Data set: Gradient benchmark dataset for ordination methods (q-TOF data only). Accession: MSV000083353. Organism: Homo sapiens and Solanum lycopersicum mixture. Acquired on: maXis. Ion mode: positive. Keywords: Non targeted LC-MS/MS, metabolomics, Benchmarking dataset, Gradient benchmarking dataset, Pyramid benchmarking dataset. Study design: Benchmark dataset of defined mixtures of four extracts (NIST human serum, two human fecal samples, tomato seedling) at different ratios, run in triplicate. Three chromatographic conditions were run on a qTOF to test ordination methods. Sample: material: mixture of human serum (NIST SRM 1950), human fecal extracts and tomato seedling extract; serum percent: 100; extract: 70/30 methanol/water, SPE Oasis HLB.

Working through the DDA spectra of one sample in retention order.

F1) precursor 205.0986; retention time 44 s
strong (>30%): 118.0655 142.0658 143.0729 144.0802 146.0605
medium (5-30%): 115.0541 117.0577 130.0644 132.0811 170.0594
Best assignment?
Putatively Tryptophan (C11H12N2O2, [M+H]+): c12ccccc1c(CC(N)C(=O)O)c[nH]2 Regioisomers cannot be ruled out by MS2. (Organoheterocyclic compounds / Indoles and derivatives).
Annotated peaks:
170.0594 = C11H8NO+ (H2O + NH3 lost)
146.0605 = C9H8NO+ (C2H5NO lost)
144.0802 = C10H10N+ (CH3NO2 lost)
143.0729 = C10H9N+•
142.0658 = C10H8N+ (CH5NO2 lost)
132.0811 = C9H10N+ (*Cc1c[nH]c2ccccc12)
130.0644 = C9H8N+ indolylmethyl (quinolinium)
118.0655 = C8H8N+ (*c1c[nH]c2ccccc12)
117.0577 = C8H7N+•
115.0541 = C9H7+ (C2H6N2O2 lost)

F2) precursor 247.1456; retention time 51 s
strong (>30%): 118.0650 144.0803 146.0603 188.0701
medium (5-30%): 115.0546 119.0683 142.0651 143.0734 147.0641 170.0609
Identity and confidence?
Ion formula C14H19N2O2+; adduct and structure open. Likely class: Carboxylic acids and derivatives.
Annotated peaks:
188.0701 = C11H10NO2+ (C3H9N lost)
170.0609 = C11H8NO+ (C3H11NO lost)
146.0603 = C9H8NO+ (C5H11NO lost)
144.0803 = C10H10N+ (C4H9NO2 lost)
143.0734 = C10H9N+•
142.0651 = C10H8N+ (C4H11NO2 lost)
118.0650 = C8H8N+ (C6H11NO2 lost)
115.0546 = C9H7+ (C5H12N2O2 lost)

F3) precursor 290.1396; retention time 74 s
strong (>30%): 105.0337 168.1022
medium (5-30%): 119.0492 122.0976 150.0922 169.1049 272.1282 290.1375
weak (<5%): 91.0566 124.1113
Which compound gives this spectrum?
Neutral formula C16H19NO4 ([M+H]+); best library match Benzoylecgonine, SMILES CN1C2CCC1C(C(=O)O)C(OC(=O)c1ccccc1)C2. No standard was run, so an isomer is possible. Class: Benzene and substituted derivatives.
Annotated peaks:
290.1375 = C16H20NO4+ (precursor)
272.1282 = C16H18NO3+ (H2O lost)
168.1022 = C9H14NO2+ (*C1CC2CCC(C1C(=O)O)N2C)
150.0922 = C9H12NO+ (C7H8O3 lost)
124.1113 = C8H14N+ (C8H6O4 lost)
122.0976 = C8H12N+ (C8H8O4 lost)
119.0492 = C8H7O+ (C8H13NO3 lost)
105.0337 = C7H5O+ benzoyl

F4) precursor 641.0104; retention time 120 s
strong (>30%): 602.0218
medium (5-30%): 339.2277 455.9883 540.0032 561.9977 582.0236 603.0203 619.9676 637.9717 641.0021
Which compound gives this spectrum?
No confident match or formula.

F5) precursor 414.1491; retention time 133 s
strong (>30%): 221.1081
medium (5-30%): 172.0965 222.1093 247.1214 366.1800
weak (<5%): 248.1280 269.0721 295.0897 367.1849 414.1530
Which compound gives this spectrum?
Likely formula C21H23N3O4S ([M+H]+, ion C21H24N3O4S+). Likely class: Benzothiazepines.
Annotated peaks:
414.1530 = C21H24N3O4S+ (precursor)
366.1800 = C21H24N3O3+ (OS lost)
248.1280 = C14H18NO3+ (C7H6N2OS lost)
247.1214 = C14H17NO3+•
221.1081 = C15H13N2+ (C6H11NO4S lost)
172.0965 = C8H14NO3+
Candidates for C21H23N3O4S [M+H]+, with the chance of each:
O=C(O)COCCN1CCN(C2=Nc3ccccc3S(=O)c3ccccc32)CC1 (in silico), p=20%
other, p=80%

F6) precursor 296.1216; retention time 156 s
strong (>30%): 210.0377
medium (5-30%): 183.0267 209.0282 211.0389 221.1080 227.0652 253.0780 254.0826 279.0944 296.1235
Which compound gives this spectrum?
Best structure, with high confidence: c1ccc2c(c1)N=C(N1CCNCC1)c1ccccc1S2 (C17H17N3S, [M+H]+). Likely class: Benzothiazepines.
Annotated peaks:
296.1235 = C17H18N3S+ (precursor)
279.0944 = C17H15N2S+ (NH3 lost)
227.0652 = C13H11N2S+ (C4H7N lost)
221.1080 = C15H13N2+ (C2H5NS lost)
210.0377 = C13H8NS+ (*C1=Nc2ccccc2Sc2ccccc21)
183.0267 = C12H7S+ (C5H11N3 lost)
Candidates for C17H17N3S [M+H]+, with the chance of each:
c1ccc2c(c1)N=C(N1CCNCC1)c1ccccc1S2, p=93%
other, p=7%

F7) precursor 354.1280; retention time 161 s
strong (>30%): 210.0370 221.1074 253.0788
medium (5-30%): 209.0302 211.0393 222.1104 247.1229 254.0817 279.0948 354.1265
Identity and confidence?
Likely formula C19H19N3O2S ([M+H]+, ion C19H20N3O2S+). Likely class: Benzothiazepines.
Annotated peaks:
354.1265 = C19H20N3O2S+ (precursor)
279.0948 = C17H15N2S+ (C2H5NO2 lost)
253.0788 = C15H13N2S+ (C4H7NO2 lost)
247.1229 = C17H15N2+ (C2H5NO2S lost)
221.1074 = C15H13N2+ (C4H7NO2S lost)
210.0370 = C13H8NS+ (C6H12N2O2 lost)
Candidates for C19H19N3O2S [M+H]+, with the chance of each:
O=C(O)CN1CCN(C2=Nc3ccccc3Sc3ccccc32)CC1 (in silico), p=21%
other, p=79%

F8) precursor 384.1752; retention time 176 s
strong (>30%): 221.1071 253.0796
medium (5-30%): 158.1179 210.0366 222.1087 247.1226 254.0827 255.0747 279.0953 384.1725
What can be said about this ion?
[M+H]+, C21H25N3O2S, OCCOCCN1CCN(C2=Nc3ccccc3Sc3ccccc32)CC1, Quetiapine [level 2]. Compound class: Organoheterocyclic compounds / Benzothiazepines.
Annotated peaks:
384.1725 = C21H26N3O2S+ (precursor)
279.0953 = C17H15N2S+ (C4H11NO2 lost)
253.0796 = C15H13N2S+ (C6H13NO2 lost)
247.1226 = C17H15N2+ (C4H11NO2S lost)
221.1071 = C15H13N2+ (C6H13NO2S lost)
210.0366 = C13H8NS+ (*C1=Nc2ccccc2Sc2ccccc21)
158.1179 = C8H16NO2+

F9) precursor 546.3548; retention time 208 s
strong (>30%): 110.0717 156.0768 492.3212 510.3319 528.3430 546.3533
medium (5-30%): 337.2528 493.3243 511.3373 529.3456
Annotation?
[M+H]+, C30H47N3O6, CC(CCC(=O)NC(Cc1c[nH]cn1)C(=O)O)C1CCC2C3C(O)CC4CC(O)CCC4(C)C3CC(O)C12C, His-CA [level 2].
Annotated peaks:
546.3533 = C30H48N3O6+ (precursor)
528.3430 = C30H46N3O5+ (H2O lost)
510.3319 = C30H44N3O4+ (2 H2O lost)
492.3212 = C30H42N3O3+ (3 H2O lost)
337.2528 = C24H33O+
156.0768 = C6H10N3O2+ (*NC(Cc1c[nH]cn1)C(=O)O)
110.0717 = C5H8N3+ histidine immonium

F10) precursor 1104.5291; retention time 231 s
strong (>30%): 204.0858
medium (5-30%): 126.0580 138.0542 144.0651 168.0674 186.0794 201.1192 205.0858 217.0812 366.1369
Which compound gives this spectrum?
Unassigned.

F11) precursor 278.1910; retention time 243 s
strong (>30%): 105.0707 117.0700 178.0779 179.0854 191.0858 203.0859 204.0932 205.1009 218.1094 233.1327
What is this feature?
Ion formula C20H24N+; adduct and structure open. Likely class: Dibenzocycloheptenes.
Annotated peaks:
233.1327 = C18H17+ (C2H7N lost)
218.1094 = C17H14+•
205.1009 = C16H13+ (C4H11N lost)
204.0932 = C16H12+•
191.0858 = C15H11+ (C5H13N lost)
179.0854 = C14H11+ (C6H13N lost)
178.0779 = C14H10+•
117.0700 = C9H9+ (C11H15N lost)
105.0707 = C8H9+ (C12H15N lost)

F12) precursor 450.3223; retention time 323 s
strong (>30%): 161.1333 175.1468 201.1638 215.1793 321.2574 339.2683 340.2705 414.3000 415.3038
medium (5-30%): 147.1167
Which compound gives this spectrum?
Glycoursodeoxycholic acid, CC(CCC(=O)NCC(=O)O)C1CCC2C3C(O)CC4CC(O)CCC4(C)C3CCC12C or a close isomer (C26H43NO5, [M+H]+). Likely class: Steroids and steroid derivatives.
Annotated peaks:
414.3000 = C26H40NO3+ (2 H2O lost)
339.2683 = C24H35O+ (C2H9NO4 lost)
321.2574 = C24H33+ (C2H11NO5 lost)
215.1793 = C16H23+
201.1638 = C15H21+
161.1333 = C12H17+
147.1167 = C11H15+
Candidates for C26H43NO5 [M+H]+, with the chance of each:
Glycoursodeoxycholic acid, CC(CCC(=O)NCC(=O)O)C1CCC2C3C(O)CC4CC(O)CCC4(C)C3CCC12C, p=46%
glycodeoxycholic acid, CC(CCC(=O)NCC(=O)O)C1CCC2C3CCC4CC(O)CCC4(C)C3CC(O)C12C, p=3%
other, p=51%
